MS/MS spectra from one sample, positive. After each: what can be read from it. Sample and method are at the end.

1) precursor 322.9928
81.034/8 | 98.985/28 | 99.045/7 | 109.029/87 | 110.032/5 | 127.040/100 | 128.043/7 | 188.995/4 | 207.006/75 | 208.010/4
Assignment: Ion formula C6H13O11P2+; adduct and structure open. It comes off at 66 s.
Ranked candidates for C6H14O12P2 [M+H-H2O]+: Fosfructose, O=P(O)(O)OCC1OC(O)(COP(=O)(O)O)C(O)C1O, p=0.30; 1,6-di-O-phosphono-fructose, O=C(COP(=O)(O)O)C(O)C(O)C(O)COP(=O)(O)O, p=0.07; not listed, p=0.63

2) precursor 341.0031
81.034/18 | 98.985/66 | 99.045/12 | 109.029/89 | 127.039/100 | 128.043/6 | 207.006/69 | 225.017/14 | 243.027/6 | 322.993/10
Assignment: Fragments: 127.039 C6H7O3+, 109.029 C6H5O2+, 98.985 H4O4P+. Likely formula C6H14O12P2 ([M+H]+, ion C6H15O12P2+). It comes off at 67 s.
Ranked candidates for C6H14O12P2 [M+H]+: 1,6-di-O-phosphono-fructose, O=C(COP(=O)(O)O)C(O)C(O)C(O)COP(=O)(O)O, p=0.16; Fosfructose, O=P(O)(O)OCC1OC(O)(COP(=O)(O)O)C(O)C1O, p=0.14; 1D-Myo-inositol 1,3-bisphosphate, O=P(O)(O)OC1C(O)C(O)C(O)C(OP(=O)(O)O)C1O, p=0.09; Glucose-1,6-diphosphate, O=P(O)(O)OCC1OC(OP(=O)(O)O)C(O)C(O)C1O, p=0.07; O=P(O)(O)OCC1OC(O)C(OP(=O)(O)O)C(O)C1O (in silico), p=0.04; not listed, p=0.50

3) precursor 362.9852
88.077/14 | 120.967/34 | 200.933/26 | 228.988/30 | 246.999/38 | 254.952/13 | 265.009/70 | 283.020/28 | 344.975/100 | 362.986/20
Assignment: Fragment formulas: 344.975 C6H12NaO11P2+, 265.009 C6H11NaO8P+. Ion formula C6H14NaO12P2+; adduct and structure open. It comes off at 67 s.

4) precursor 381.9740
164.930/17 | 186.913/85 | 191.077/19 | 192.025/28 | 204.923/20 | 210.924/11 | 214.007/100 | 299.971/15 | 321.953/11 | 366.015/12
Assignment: Unknown. It comes off at 70 s.

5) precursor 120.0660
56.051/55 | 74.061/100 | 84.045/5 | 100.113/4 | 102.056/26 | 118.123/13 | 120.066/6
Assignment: Assigned ions: 74.061 C3H8NO+, 56.051 C3H6N+. Likely formula C4H9NO3 ([M+H]+, ion C4H10NO3+). It comes off at 76 s.
Ranked candidates for C4H9NO3 [M+H]+: threonine, CC(O)C(N)C(=O)O, p=0.16; not listed, p=0.84

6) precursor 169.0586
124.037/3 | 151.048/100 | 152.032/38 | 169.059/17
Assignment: [M+Na]+ of C5H10N2O3: Glutamine, NC(=O)CCC(N)C(=O)O. It comes off at 76 s.
Ranked candidates for C5H10N2O3 [M+Na]+: Glutamine, NC(=O)CCC(N)C(=O)O, p=0.94; not listed, p=0.06

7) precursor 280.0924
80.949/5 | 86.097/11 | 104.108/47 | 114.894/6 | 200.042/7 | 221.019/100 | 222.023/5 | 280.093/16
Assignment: Fragments: 221.019 C5H11NaO6P+, 104.108 C5H14NO+, 86.097 C5H12N+. [M+Na]+ of C8H20NO6P: Glycero-3-phosphocholine, C[N+](C)(C)CCOP(=O)([O-])OCC(O)CO. Class: Glycerophospholipids. It comes off at 78 s.
Ranked candidates for C8H20NO6P [M+Na]+: Glycero-3-phosphocholine, C[N+](C)(C)CCOP(=O)([O-])OCC(O)CO, p=0.97; not listed, p=0.03

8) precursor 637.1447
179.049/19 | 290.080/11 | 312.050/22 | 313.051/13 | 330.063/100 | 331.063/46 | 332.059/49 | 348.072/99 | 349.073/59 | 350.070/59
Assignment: No annotation. It comes off at 86 s.

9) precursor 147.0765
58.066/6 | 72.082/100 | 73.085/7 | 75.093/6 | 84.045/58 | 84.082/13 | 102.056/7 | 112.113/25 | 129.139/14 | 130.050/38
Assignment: Ion formula C5H11N2O3+; adduct and structure open. Class: Carboxylic acids and derivatives. It comes off at 87 s.
Ranked candidates for C5H10N2O3 [M+H]+: Glutamine, NC(=O)CCC(N)C(=O)O, p=0.30; 2-(3-aminopropylamino)-2-oxoacetic acid, NCCCNC(=O)C(=O)O (in silico), p=0.05; not listed, p=0.65

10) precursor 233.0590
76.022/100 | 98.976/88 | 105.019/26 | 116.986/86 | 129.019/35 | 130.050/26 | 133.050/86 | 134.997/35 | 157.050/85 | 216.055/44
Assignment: Tentative composition C8H13N2O4S+. It comes off at 90 s.

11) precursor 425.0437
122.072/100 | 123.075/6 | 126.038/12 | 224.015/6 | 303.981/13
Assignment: Ion formula C12H19N4O7P2S+; adduct and structure open. Class: Diazines. It comes off at 91 s.
Ranked candidates for C12H18N4O7P2S [M+H]+: Thiamine pyrophosphate, Cc1ncc(C[n+]2csc(CCOP(=O)([O-])OP(=O)(O)O)c2C)c(N)n1, p=0.30; not listed, p=0.70

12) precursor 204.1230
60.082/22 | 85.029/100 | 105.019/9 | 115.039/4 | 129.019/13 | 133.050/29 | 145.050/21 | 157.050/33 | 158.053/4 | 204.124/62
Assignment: Ion formula C9H18NO4+; adduct and structure open. It comes off at 92 s.
Ranked candidates for C9H18NO4 [M+H]+: Acetylcarnitine, CC(=O)OC(CC(=O)O)C[N+](C)(C)C, p=0.23; not listed, p=0.77

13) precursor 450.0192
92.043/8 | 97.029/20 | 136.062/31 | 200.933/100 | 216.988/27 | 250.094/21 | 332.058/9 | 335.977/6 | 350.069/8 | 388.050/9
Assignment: C10H15N5O10P2, [M+Na]+: Adenosine 5'-diphosphate or an isomer (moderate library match). Nc1ncnc2c1ncn2C1OC(COP(=O)(O)OP(=O)(O)O)C(O)C1O. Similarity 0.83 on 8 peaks. It comes off at 93 s.

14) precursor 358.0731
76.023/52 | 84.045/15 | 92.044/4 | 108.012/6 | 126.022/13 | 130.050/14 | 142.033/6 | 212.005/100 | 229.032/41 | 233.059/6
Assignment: Likely formula C10H19N3O7S2 ([M+H]+, ion C10H20N3O7S2+). It comes off at 98 s.
Ranked candidates for C10H19N3O7S2 [M+H]+: NC(CCC(=O)NC(CS)C(=O)NCCS(=O)(=O)O)C(=O)O (in silico), p=0.22; not listed, p=0.78

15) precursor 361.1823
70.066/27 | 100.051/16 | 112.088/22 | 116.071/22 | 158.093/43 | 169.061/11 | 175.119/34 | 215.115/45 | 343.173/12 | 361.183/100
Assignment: Likely formula C13H24N6O6 ([M+H]+, ion C13H25N6O6+). It comes off at 106 s.

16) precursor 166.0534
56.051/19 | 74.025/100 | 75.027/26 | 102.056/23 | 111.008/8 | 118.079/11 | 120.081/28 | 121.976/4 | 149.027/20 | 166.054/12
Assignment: Main product ions: 102.056 C4H8NO2+, 74.025 C2H4NO2+. [M+H]+ of Methionine sulfoxide (C5H11NO3S); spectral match. CS(=O)CCC(N)C(=O)O A positional isomer or stereoisomer could give the same spectrum. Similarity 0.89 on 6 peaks. It comes off at 107 s.

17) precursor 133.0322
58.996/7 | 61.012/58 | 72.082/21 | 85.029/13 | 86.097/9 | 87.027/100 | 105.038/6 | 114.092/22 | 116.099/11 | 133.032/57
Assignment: Fragments: 87.027 C4H7S+, 61.012 C2H5S+. Likely formula C5H8O2S ([M+H]+, ion C5H9O2S+). It comes off at 108 s.
Ranked candidates for C5H8O2S [M+H]+: 3-methylsulfanyloxolan-2-one, CSC1CCOC1=O, p=0.42; not listed, p=0.58

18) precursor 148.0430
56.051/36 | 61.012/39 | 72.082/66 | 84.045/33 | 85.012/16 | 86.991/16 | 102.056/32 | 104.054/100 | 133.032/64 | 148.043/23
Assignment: Main product ions: 104.054 C4H10NS+, 102.056 C4H8NO2+, 84.045 C4H6NO+, 72.082 C4H10N+, 61.012 C2H5S+, 56.051 C3H6N+. Tentative composition C5H10NO2S+. It comes off at 109 s.

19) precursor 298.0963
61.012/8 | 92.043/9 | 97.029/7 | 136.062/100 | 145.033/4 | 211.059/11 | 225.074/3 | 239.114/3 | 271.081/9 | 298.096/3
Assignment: Assigned ions: 145.033 C6H9O2S+, 136.062 C5H6N5+, 97.029 C5H5O2+, 61.012 C2H5S+. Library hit: 5'-methylthioadenosine; C11H15N5O3S; [M+H]+; C1(n2cnc3c(N)ncnc32)OC(CSC)C(O)C1O. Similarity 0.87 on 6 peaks. It comes off at 111 s.

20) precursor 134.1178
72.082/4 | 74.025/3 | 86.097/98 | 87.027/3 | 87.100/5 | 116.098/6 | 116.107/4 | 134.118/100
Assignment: Ion formula C6H16NO2+; adduct and structure open. It comes off at 113 s.

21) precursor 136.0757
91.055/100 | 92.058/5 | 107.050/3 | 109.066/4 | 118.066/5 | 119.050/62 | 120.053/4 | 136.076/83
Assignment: Ion formula C8H10NO+; adduct and structure open. Possibly formed in the source. It comes off at 116 s.

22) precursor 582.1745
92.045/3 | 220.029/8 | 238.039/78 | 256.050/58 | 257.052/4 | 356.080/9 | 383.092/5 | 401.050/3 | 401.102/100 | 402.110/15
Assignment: Unassigned. It comes off at 117 s.

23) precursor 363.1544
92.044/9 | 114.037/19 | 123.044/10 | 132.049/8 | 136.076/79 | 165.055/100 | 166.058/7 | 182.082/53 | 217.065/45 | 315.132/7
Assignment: Ion formula C18H23N2O6+; adduct and structure open. Class: Carboxylic acids and derivatives. It comes off at 118 s.

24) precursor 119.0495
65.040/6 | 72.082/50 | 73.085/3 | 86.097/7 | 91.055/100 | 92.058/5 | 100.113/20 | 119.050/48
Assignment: Ion formula C8H7O+; adduct and structure open. Possibly formed in the source. It comes off at 119 s.

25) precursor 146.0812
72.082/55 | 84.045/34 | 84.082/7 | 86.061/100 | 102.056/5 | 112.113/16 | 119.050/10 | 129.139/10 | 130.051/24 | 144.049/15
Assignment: Fragments: 86.061 C4H8NO+, 84.045 C4H6NO+, 72.082 C4H10N+. Likely formula C6H11NO3 ([M+H]+, ion C6H12NO3+). It comes off at 123 s.
Ranked candidates for C6H11NO3 [M+H]+: 4-acetamidobutanoate, CC(=O)NCCCC(=O)O, p=0.34; not listed, p=0.66

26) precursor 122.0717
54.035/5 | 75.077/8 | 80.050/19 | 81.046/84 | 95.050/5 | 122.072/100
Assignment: Ion formula C6H8N3+; adduct and structure open. It comes off at 124 s.

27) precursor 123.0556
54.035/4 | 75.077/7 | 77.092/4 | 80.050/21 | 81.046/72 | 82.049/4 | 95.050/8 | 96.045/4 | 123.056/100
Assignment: Likely formula C6H6N2O ([M+H]+, ion C6H7N2O+). It comes off at 124 s.
Ranked candidates for C6H6N2O [M+H]+: Nicotinamide, NC(=O)c1cccnc1, p=0.39; not listed, p=0.61

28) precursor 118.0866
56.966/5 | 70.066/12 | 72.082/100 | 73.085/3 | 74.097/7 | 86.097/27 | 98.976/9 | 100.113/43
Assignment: Main product ions: 74.097 C4H12N+, 72.082 C4H10N+, 70.066 C4H8N+. Ion formula C5H12NO2+; adduct and structure open. It comes off at 127 s.

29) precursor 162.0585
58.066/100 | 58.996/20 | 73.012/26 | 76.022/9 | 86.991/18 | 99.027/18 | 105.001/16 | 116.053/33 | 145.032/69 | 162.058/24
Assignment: Assigned ions: 145.032 C6H9O2S+, 116.053 C5H10NS+, 86.991 C3H3OS+, 73.012 C3H5S+, 58.996 C2H3S+, 58.066 C3H8N+. Ion formula C6H12NO2S+; adduct and structure open. It comes off at 189 s.

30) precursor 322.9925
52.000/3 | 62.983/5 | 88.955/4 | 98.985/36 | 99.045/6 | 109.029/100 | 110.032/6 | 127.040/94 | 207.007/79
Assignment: Ion formula C6H13O11P2+; adduct and structure open. It comes off at 223 s.
Ranked candidates for C6H14O12P2 [M+H-H2O]+: Fosfructose, O=P(O)(O)OCC1OC(O)(COP(=O)(O)O)C(O)C1O, p=0.30; 1,6-di-O-phosphono-fructose, O=C(COP(=O)(O)O)C(O)C(O)C(O)COP(=O)(O)O, p=0.07; not listed, p=0.63

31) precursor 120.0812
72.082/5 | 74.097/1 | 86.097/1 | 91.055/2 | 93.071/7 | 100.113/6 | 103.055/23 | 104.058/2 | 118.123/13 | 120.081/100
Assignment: Ion formula C8H10N+; adduct and structure open. It comes off at 237 s.

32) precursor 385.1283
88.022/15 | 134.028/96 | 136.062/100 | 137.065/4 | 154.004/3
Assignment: [M+H]+ of C14H20N6O5S: S-adenosylhomocysteine, Nc1ncnc2c1ncn2C1OC(CSCCC(N)C(=O)O)C(O)C1O. Class: 5'-deoxyribonucleosides. It comes off at 243 s.
Ranked candidates for C14H20N6O5S [M+H]+: S-adenosylhomocysteine, Nc1ncnc2c1ncn2C1OC(CSCCC(N)C(=O)O)C(O)C1O, p=0.91; not listed, p=0.09

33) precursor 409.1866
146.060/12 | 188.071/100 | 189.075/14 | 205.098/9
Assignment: Fragment formulas: 205.098 C11H13N2O2+, 188.071 C11H10NO2+, 146.060 C9H8NO+. Ion formula C22H25N4O4+; adduct and structure open. Class: Indoles and derivatives. It comes off at 368 s.
Ranked candidates for C11H12N2O2 [2M+H]+: Tryptophan, NC(Cc1c[nH]c2ccccc12)C(=O)O, p=0.30; not listed, p=0.70

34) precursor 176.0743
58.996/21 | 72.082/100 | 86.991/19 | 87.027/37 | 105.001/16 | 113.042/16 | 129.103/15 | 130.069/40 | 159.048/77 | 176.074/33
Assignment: Likely formula C7H13NO2S ([M+H]+, ion C7H14NO2S+). Class: Carboxylic acids and derivatives. It comes off at 373 s.
Ranked candidates for C7H13NO2S [M+H]+: 2-propyl-1,3-thiazolidine-4-carboxylic acid, CCCC1NC(C(=O)O)CS1, p=0.42; 2-propan-2-yl-1,3-thiazolidine-4-carboxylic acid, CC(C)C1NC(C(=O)O)CS1, p=0.15; not listed, p=0.43

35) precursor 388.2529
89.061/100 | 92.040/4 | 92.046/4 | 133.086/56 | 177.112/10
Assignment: Fragments: 177.112 C8H17O4+, 133.086 C6H13O3+, 89.061 C4H9O2+. [M+NH4]+ of C16H34O9: Octaethylene glycol, OCCOCCOCCOCCOCCOCCOCCOCCO. Class: Organooxygen compounds. It comes off at 396 s.
Ranked candidates for C16H34O9 [M+NH4]+: Octaethylene glycol, OCCOCCOCCOCCOCCOCCOCCOCCO, p=0.91; not listed, p=0.09

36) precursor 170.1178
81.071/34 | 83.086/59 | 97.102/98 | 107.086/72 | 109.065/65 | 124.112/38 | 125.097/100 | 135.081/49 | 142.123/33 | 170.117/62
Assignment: Peaks explained: 125.097 C8H13O+, 97.102 C7H13+. Ion formula C9H16NO2+; adduct and structure open. It comes off at 416 s.
Ranked candidates for C9H17NO3 [M+H-H2O]+: 9-amino-9-oxononanoic acid, NC(=O)CCCCCCCC(=O)O, p=0.10; not listed, p=0.90

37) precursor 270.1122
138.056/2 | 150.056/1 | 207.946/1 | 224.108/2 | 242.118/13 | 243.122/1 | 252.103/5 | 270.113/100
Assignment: Likely formula C16H15NO3 ([M+H]+, ion C16H16NO3+). It comes off at 458 s.

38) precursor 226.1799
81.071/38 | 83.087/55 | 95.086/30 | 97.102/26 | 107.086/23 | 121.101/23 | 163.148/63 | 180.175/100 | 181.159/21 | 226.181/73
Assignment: Ion formula C13H24NO2+; adduct and structure open. It comes off at 500 s.
Ranked candidates: 13-amino-13-oxotridecanoic acid, NC(=O)CCCCCCCCCCCC(=O)O as [M+H-H2O]+ (in silico), p=0.09; azacyclotetradecane-2,14-dione, O=C1CCCCCCCCCCCC(=O)N1 as [M+H]+, p=0.03; 12-(methylamino)-12-oxododecanoic acid, CNC(=O)CCCCCCCCCCC(=O)O as [M+H-H2O]+, p=0.03; not listed, p=0.85

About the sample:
Organism: Homo sapiens
Instrument: Q Exactive
This injection: material: cultured cells
Dataset: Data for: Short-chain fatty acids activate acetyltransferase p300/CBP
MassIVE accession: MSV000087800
